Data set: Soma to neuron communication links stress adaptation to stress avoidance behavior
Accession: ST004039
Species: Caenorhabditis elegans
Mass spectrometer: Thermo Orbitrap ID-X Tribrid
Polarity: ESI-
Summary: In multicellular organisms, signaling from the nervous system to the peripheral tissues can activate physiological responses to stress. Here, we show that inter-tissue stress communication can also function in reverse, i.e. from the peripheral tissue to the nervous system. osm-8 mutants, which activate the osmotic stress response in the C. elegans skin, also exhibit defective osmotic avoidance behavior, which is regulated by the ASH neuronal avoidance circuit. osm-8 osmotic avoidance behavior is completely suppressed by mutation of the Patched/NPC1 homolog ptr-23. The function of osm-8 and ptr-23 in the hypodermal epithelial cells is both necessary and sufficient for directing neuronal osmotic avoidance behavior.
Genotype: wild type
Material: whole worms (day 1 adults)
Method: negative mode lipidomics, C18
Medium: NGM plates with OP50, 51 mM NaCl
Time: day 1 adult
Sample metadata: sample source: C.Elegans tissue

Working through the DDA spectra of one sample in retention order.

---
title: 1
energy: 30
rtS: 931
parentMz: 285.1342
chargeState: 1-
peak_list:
- [267.1972, 39]
- [124.8492, 30]
- [87.0092, 34, "C3H3O3-"]
- [59.0139, 100, "C2H3O2-"]
Interpretation: The ion is C14H21O6-. (p = 0.92)

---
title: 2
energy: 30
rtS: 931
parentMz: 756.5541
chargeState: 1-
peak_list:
- [756.5571, 12, "precursor"]
- [494.3265, 4]
- [297.2798, 32, "C19H37O2-"]
- [295.2648, 9, "C19H35O2-"]
- [293.2495, 7, "C19H33O2-"]
- [282.2527, 3]
- [281.2485, 13, "C18H33O2-"]
- [280.2354, 5]
- [279.2329, 100, "C18H31O2-"]
- [265.2173, 7, "C17H29O2-"]
- [196.0379, 3]
- [140.0116, 5, "C2H7NO4P-"]
Interpretation: Head-group and chain ions give phosphatidylethanolamine: PE 18:2_19:0, C42H80NO8P, [M-H]-.

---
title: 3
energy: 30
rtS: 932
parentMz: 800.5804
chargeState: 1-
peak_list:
- [800.5820, 24, "precursor"]
- [718.5407, 3]
- [536.3342, 6]
- [417.2790, 3]
- [295.2644, 18, "C19H35O2-"]
- [282.2526, 5]
- [281.2484, 100, "C18H33O2-"]
- [281.2093, 5]
- [269.2488, 18, "C17H33O2-"]
- [267.2337, 8, "C17H31O2-"]
Interpretation: The ion is C44H83NO9P-. Likely class: Glycerophospholipids. (p = 0.97)

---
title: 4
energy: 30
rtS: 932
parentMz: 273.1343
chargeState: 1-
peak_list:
- [273.1357, 100, "precursor"]
- [213.0777, 68, "C10H13O5-"]
- [177.0177, 21]
- [87.0091, 39, "C3H3O3-"]
- [59.0138, 94, "C2H3O2-"]
Interpretation: The ion is C13H21O6-. (p = 0.99)

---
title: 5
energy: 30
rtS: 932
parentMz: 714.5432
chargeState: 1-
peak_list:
- [714.5450, 13, "precursor"]
- [450.2980, 7, "C22H45NO6P-"]
- [432.2885, 4, "C22H43NO5P-"]
- [282.2510, 7]
- [281.2485, 100, "C18H33O2-"]
- [269.2487, 23, "C17H33O2-"]
- [267.2353, 4]
- [241.2177, 8, "C15H29O2-"]
- [140.0122, 4, "C2H7NO4P-"]
Interpretation: C40H77NO7P-; most likely C40H78NO7P as [M-H]-. No structure assigned. Likely class: Glycerophospholipids. (p = 0.98)

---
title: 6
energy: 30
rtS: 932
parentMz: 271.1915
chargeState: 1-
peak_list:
- [271.1914, 100, "precursor"]
- [227.1282, 42, "C12H19O4-"]
- [225.0010, 37]
- [127.9814, 36]
- [87.0086, 55, "C3H3O3-"]
- [59.0139, 46, "C2H3O2-"]
- [57.0346, 39, "C3H5O-"]
Interpretation: The ion is C15H27O4-. (p = 0.95)

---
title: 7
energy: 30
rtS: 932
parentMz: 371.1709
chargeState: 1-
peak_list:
- [291.7433, 30]
- [87.0088, 48, "C3H3O3-"]
- [59.0138, 100, "C2H3O2-"]
- [57.0347, 31, "C3H5O-"]
Interpretation: The ion is C18H27O8-. (p = 0.92)

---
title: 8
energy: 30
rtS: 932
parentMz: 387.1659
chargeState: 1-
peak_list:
- [240.8615, 14]
- [143.0714, 18, "C7H11O3-"]
- [107.1270, 13]
- [87.0088, 20, "C3H3O3-"]
- [59.0138, 100, "C2H3O2-"]
- [51.0406, 13]
Interpretation: The ion is C18H27O9-. (p = 0.99)

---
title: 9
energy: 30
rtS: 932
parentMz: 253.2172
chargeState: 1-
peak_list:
- [253.2167, 100, "precursor"]
- [209.1554, 61, "C13H21O2-"]
- [151.0590, 12]
- [54.8996, 11]
Interpretation: The ion is C16H29O2-. May be an in-source fragment. (p = 1.00)

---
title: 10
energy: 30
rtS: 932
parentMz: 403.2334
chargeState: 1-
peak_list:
- [113.0609, 22, "C6H9O2-"]
- [97.0658, 16, "C6H9O-"]
- [87.0087, 20, "C3H3O3-"]
- [81.0173, 13]
- [59.0138, 100, "C2H3O2-"]
Interpretation: The ion is C20H35O8-. (p = 0.98)

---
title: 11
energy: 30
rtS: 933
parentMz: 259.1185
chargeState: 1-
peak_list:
- [259.1199, 89, "precursor"]
- [143.0716, 25, "C7H11O3-"]
- [99.0453, 23, "C5H7O2-"]
- [97.0660, 19, "C6H9O-"]
- [87.0085, 100, "C3H3O3-"]
- [73.0298, 15, "C3H5O2-"]
- [59.0533, 16]
- [59.0139, 52, "C2H3O2-"]
Interpretation: The ion is C12H19O6-. (p = 1.00)

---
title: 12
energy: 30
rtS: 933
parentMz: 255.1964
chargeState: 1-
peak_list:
- [255.1977, 100, "precursor"]
- [211.1331, 6, "C12H19O3-"]
- [123.0813, 6, "C8H11O-"]
- [101.9581, 6]
Interpretation: The ion is C15H27O3-. (p = 0.96)

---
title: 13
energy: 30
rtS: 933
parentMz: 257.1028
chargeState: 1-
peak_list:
- [257.1053, 94, "precursor"]
- [197.0835, 47]
- [153.0918, 100, "C9H13O2-"]
- [138.1377, 43]
- [97.0665, 44, "C6H9O-"]
- [87.0089, 53, "C3H3O3-"]
- [74.9519, 40]
Interpretation: The ion is C12H17O6-. (p = 0.92)

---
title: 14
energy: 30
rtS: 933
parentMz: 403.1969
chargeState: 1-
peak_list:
- [400.4189, 17]
- [361.4192, 19]
- [113.0606, 39, "C6H9O2-"]
- [97.0657, 34, "C6H9O-"]
- [87.0089, 32, "C3H3O3-"]
- [73.9760, 18]
- [59.0139, 100, "C2H3O2-"]
Interpretation: The ion is C19H31O9-. (p = 0.98)

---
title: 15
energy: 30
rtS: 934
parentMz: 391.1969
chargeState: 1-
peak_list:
- [285.8824, 21]
- [200.2358, 16]
- [143.9872, 17]
- [87.0091, 27, "C3H3O3-"]
- [59.0136, 100, "C2H3O2-"]
- [57.0345, 20, "C3H5O-"]
Interpretation: The ion is C18H31O9-. (p = 0.93)

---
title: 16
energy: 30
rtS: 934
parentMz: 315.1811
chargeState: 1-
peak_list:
- [315.1819, 21, "precursor"]
- [87.0454, 20, "C4H7O2-"]
- [87.0086, 34, "C3H3O3-"]
- [59.0139, 100, "C2H3O2-"]
Interpretation: The ion is C16H27O6-. (p = 0.99)

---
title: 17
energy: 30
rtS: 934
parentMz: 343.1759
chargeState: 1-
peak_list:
- [272.8830, 22]
- [195.8689, 19]
- [60.9555, 22]
- [59.0139, 100, "C2H3O2-"]
- [57.0345, 28, "C3H5O-"]
Interpretation: The ion is C17H27O7-. (p = 0.95)

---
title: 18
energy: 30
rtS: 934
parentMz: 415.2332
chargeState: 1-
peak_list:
- [351.9204, 16]
- [330.1640, 13]
- [143.0713, 26, "C7H11O3-"]
- [87.0093, 22, "C3H3O3-"]
- [69.8792, 12]
- [59.0138, 100, "C2H3O2-"]
Interpretation: The ion is C21H35O8-. (p = 0.98)

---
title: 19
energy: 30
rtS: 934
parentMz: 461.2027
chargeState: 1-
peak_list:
- [350.3334, 16]
- [132.0257, 13]
- [113.0607, 32, "C6H9O2-"]
- [99.0450, 25, "C5H7O2-"]
- [97.0658, 20, "C6H9O-"]
- [87.0089, 18, "C3H3O3-"]
- [59.0138, 100, "C2H3O2-"]
Interpretation: The ion is C21H33O11-. (p = 0.99)

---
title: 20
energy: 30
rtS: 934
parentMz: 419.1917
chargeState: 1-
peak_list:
- [157.8664, 23]
- [113.0609, 48, "C6H9O2-"]
- [97.0662, 29, "C6H9O-"]
- [59.0139, 100, "C2H3O2-"]
- [57.0345, 38, "C3H5O-"]
Interpretation: The ion is C19H31O10-. (p = 0.95)

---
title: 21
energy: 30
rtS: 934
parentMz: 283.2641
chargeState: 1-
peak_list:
- [283.2642, 100, "precursor"]
- [239.2014, 1, "C15H27O2-"]
- [201.0258, 1]
- [83.0501, 1, "C5H7O-"]
- [57.0345, 1, "C3H5O-"]
Interpretation: The ion is C18H35O2-. May be an in-source fragment. (p = 0.97)

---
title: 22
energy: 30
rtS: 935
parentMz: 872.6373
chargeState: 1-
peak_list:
- [799.6072, 4]
- [798.6020, 23, "C45H85NO8P-"]
- [520.3411, 4]
- [309.2804, 5, "C20H37O2-"]
- [307.2634, 4]
- [296.2682, 7]
- [295.2642, 100, "C19H35O2-"]
- [281.2483, 5, "C18H33O2-"]
Interpretation: PC 19:1_19:1, C46H88NO8P, [M+CH3COO]-; phosphatidylcholine by its class-specific fragments. Double-bond positions are not determined.

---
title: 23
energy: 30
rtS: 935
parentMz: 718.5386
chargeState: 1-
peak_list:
- [718.5475, 7, "precursor"]
- [466.2948, 4, "C22H45NO7P-"]
- [361.1341, 12]
- [297.2814, 6]
- [293.0715, 5]
- [283.2646, 4, "C18H35O2-"]
- [270.2537, 7]
- [269.2485, 100, "C17H33O2-"]
- [255.2334, 6, "C16H31O2-"]
- [241.2173, 15, "C15H29O2-"]
Interpretation: Level 3: PE 17:0_17:0 | C39H78NO8P | [M-H]-.

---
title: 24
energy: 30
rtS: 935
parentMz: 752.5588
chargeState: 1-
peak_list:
- [490.3271, 7]
- [464.3174, 8]
- [446.3060, 5]
- [308.2690, 5]
- [307.2642, 100, "C20H35O2-"]
- [304.2375, 6]
- [303.2312, 5]
- [293.2501, 4]
- [281.2486, 82, "C18H33O2-"]
Interpretation: C43H79NO7P-; most likely C43H80NO7P as [M-H]-. No structure assigned. Likely class: Glycerophospholipids. (p = 0.99)

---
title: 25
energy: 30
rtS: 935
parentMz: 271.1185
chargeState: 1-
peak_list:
- [271.1196, 100, "precursor"]
- [232.9336, 23]
- [87.0093, 30, "C3H3O3-"]
- [59.0139, 34, "C2H3O2-"]
Interpretation: The ion is C13H19O6-. (p = 0.97)
